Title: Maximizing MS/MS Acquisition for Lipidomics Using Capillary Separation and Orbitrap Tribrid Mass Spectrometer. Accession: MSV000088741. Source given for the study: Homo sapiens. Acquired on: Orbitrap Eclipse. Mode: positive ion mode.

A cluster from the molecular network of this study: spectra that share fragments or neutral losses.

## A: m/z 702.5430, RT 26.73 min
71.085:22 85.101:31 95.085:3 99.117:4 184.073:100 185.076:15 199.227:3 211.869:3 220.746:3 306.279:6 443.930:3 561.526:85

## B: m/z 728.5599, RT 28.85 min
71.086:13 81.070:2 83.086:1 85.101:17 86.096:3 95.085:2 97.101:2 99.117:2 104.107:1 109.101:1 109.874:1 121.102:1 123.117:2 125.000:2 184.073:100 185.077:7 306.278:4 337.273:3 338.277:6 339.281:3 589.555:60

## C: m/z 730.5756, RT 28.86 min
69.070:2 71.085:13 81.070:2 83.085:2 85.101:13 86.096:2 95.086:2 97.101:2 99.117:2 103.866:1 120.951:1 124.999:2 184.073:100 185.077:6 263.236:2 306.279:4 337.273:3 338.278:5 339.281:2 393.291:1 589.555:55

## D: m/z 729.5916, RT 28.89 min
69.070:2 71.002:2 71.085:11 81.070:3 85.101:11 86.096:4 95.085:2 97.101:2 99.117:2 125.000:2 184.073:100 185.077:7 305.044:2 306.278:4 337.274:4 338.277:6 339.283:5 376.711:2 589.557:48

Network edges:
C - D: 0.984 (+O -HN)
C - B: 2.016 (+H2)
C - A: 28.033 (+C2H4)

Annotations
D: sphingomyelin; SM 36:2;O2; C41H81N2O6P; [M+H]+.
C: Composition C41H81NO7P+; not identified further. Likely class: Glycerophospholipids.
B: Best ion formula, uncertain: C41H79NO7P+. Likely class: Glycerophospholipids.
A: Composition C39H77NO7P+; not identified further. Likely class: Glycerophospholipids.
